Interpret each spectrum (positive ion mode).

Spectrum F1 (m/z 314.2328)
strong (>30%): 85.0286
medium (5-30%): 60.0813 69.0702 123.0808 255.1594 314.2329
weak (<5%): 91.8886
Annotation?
CAR 10:1, C17H31NO4, [M+H]+; acylcarnitine by its class-specific fragments. Retention time: 4.0 min.
Assigned peaks: 60.0813 C3H10N+; 69.0702 C5H9+; 85.0286 C4H5O2+; 123.0808 C8H11O+; 255.1594 C14H23O4+ (C3H9N lost); 314.2329 C17H32NO4+ precursor

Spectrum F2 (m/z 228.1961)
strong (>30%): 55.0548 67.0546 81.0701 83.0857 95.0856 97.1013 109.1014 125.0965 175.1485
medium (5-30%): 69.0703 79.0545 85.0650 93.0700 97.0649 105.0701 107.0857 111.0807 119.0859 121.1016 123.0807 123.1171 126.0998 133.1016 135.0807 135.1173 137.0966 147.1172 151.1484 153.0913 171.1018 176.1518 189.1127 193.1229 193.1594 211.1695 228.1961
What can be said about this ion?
Composition C13H26NO2+; not identified further. Retention time: 4.0 min.
Assigned peaks: 55.0548 C4H7+; 67.0546 C5H7+; 69.0703 C5H9+; 79.0545 C6H7+; 81.0701 C6H9+; 83.0857 C6H11+; 85.0650 C5H9O+; 93.0700 C7H9+; 95.0856 C7H11+; 97.0649 C6H9O+; 97.1013 C7H13+; 105.0701 C8H9+; 107.0857 C8H11+; 109.1014 C8H13+; 111.0807 C7H11O+; 119.0859 C9H11+; 121.1016 C9H13+; 123.0807 C8H11O+; 123.1171 C9H15+; 125.0965 C8H13O+; 133.1016 C10H13+ (C3H13NO2 lost); 135.1173 C10H15+ (C3H11NO2 lost); 147.1172 C11H15+ (C2H11NO2 lost); 151.1484 C11H19+ (C2H7NO2 lost); 175.1485 C13H19+ (2 H2O + NH3 lost); 193.1594 C13H21O+ (H2O + NH3 lost); 211.1695 C13H23O2+ (NH3 lost); 228.1961 C13H26NO2+ precursor

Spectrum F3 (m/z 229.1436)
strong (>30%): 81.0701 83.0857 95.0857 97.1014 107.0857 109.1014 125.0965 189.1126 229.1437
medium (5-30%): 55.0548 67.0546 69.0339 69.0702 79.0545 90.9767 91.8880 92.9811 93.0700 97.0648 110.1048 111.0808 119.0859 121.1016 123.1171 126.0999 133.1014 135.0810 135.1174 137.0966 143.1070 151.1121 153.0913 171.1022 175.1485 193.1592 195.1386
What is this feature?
Composition C12H21O4+; not identified further. Retention time: 4.5 min.
Assigned peaks: 55.0548 C4H7+; 67.0546 C5H7+; 69.0339 C4H5O+; 69.0702 C5H9+; 79.0545 C6H7+; 81.0701 C6H9+; 83.0857 C6H11+; 93.0700 C7H9+; 95.0857 C7H11+; 97.0648 C6H9O+; 97.1014 C7H13+; 107.0857 C8H11+; 109.1014 C8H13+; 111.0808 C7H11O+; 119.0859 C9H11+; 121.1016 C9H13+; 123.1171 C9H15+; 125.0965 C8H13O+; 133.1014 C10H13+ (C2H8O4 lost); 135.0810 C9H11O+ (C3H10O3 lost); 135.1174 C10H15+ (C2H6O4 lost); 137.0966 C9H13O+ (C3H8O3 lost); 143.1070 C8H15O2+ (C4H6O2 lost); 151.1121 C10H15O+ (C2H6O3 lost); 153.0913 C9H13O2+ (C3H8O2 lost); 171.1022 C9H15O3+ (C3H6O lost); 189.1126 C9H17O4+ (C3H4 lost); 229.1437 C12H21O4+ precursor
Possible structures for C12H20O4 [M+H]+ (probability): 2-methyl-1,4-dioxacyclotridecane-5,13-dione, CC1COC(=O)CCCCCCCC(=O)O1, p=0.11; 1,5-dioxacyclotetradecane-6,14-dione, O=C1CCCCCCCC(=O)OCCCO1, p=0.11; other, p=0.78

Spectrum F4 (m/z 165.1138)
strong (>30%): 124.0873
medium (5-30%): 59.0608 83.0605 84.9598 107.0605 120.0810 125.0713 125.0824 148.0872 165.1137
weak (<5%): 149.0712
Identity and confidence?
Composition C8H13N4+; not identified further. Retention time: 6.5 min.
Assigned peaks: 59.0608 C2H7N2+; 83.0605 C4H7N2+ (C4H6N2 lost); 107.0605 C6H7N2+ (C2H6N2 lost); 124.0873 C6H10N3+ (C2H3N lost); 125.0824 C5H9N4+ (C3H4 lost); 148.0872 C8H10N3+ (NH3 lost); 165.1137 C8H13N4+ precursor

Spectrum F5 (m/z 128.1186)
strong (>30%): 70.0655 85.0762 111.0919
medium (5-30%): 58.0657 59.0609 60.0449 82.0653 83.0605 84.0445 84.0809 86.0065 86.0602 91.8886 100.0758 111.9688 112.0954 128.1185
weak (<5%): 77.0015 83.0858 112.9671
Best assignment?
Composition C6H14N3+; not identified further. Retention time: 6.7 min.
Assigned peaks: 58.0657 C3H8N+ (C3H6N2 lost); 59.0609 C2H7N2+ (C4H7N lost); 70.0655 C4H8N+ (C2H6N2 lost); 82.0653 C5H8N+ (CH6N2 lost); 83.0605 C4H7N2+ (C2H7N lost); 84.0809 C5H10N+ (CH4N2 lost); 85.0762 C4H9N2+ (C2H5N lost); 111.0919 C6H11N2+ (NH3 lost); 128.1185 C6H14N3+ precursor
Possible structures for C6H13N3 [M+H]+ (probability): 2-(2-methyl-4,5-dihydroimidazol-1-yl)ethanamine, CC1=NCCN1CCN, p=0.10; other, p=0.90

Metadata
Source: Homo sapiens
Acquired on: Q Exactive
Study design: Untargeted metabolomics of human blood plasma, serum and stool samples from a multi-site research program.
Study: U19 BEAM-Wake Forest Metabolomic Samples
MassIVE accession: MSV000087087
